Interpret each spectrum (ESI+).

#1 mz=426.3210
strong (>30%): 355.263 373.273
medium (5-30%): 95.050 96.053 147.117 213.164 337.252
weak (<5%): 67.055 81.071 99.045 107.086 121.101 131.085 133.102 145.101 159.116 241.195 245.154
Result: Tentative: cholic acid (C24H40O5, [M+NH4]+), CC(CCC(=O)O)C1CCC2C3C(O)CC4CC(O)CCC4(C)C3CC(O)C12C, or a close isomer. Compound class: Steroids and steroid derivatives. Retention 4.2 min.
Assigned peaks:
67.055 = C5H7+
81.071 = C6H9+
107.086 = C8H11+
121.101 = C9H13+
131.085 = C10H11+
133.102 = C10H13+
145.101 = C11H13+
147.117 = C11H15+
159.116 = C12H15+
213.164 = C16H21+
337.252 = C24H33O+ (H11NO4 lost)
355.263 = C24H35O2+ (H9NO3 lost)
373.273 = C24H37O3+ (2 H2O + NH3 lost)

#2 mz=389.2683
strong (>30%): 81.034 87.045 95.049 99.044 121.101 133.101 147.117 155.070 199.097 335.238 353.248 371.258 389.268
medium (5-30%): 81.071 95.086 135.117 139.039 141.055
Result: Composition C24H37O4+; not identified further. Likely class: Steroids and steroid derivatives. Retention 4.3 min.
Assigned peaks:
81.034 = C5H5O+
81.071 = C6H9+
87.045 = C4H7O2+
95.049 = C6H7O+
95.086 = C7H11+
99.044 = C5H7O2+
121.101 = C9H13+
133.101 = C10H13+
135.117 = C10H15+
139.039 = C7H7O3+
141.055 = C7H9O3+
147.117 = C11H15+
155.070 = C8H11O3+
199.097 = C10H15O4+ (C14H22 lost)
335.238 = C24H31O+ (3 H2O lost)
353.248 = C24H33O2+ (2 H2O lost)
371.258 = C24H35O3+ (H2O lost)
389.268 = precursor

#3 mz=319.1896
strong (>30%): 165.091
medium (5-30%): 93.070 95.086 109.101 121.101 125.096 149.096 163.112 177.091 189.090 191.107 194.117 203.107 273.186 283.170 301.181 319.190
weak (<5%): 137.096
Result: Composition C19H27O4+; not identified further. Retention 4.3 min.
Assigned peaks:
93.070 = C7H9+
95.086 = C7H11+
109.101 = C8H13+
121.101 = C9H13+ (C10H14O4 lost)
125.096 = C8H13O+ (C11H14O3 lost)
137.096 = C9H13O+ (C10H14O3 lost)
149.096 = C10H13O+ (C9H14O3 lost)
163.112 = C11H15O+ (C8H12O3 lost)
165.091 = C10H13O2+ (C9H14O2 lost)
177.091 = C11H13O2+ (C8H14O2 lost)
191.107 = C12H15O2+ (C7H12O2 lost)
203.107 = C13H15O2+ (C6H12O2 lost)
273.186 = C18H25O2+ (CH2O2 lost)
283.170 = C19H23O2+ (2 H2O lost)
301.181 = C19H25O3+ (H2O lost)
319.190 = precursor

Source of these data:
Organism or sample type: Homo sapiens
Acquired on: Q Exactive
Material: feces
Method: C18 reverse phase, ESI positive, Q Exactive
Extract: methanol-water (1:1)
Time: visit T1
Clinical group: rheumatoid arthritis
Treatment: anti-inflammatory diet
Dataset: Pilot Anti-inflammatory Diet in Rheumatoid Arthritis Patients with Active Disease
Tags: rheumatoid arthritis, diet
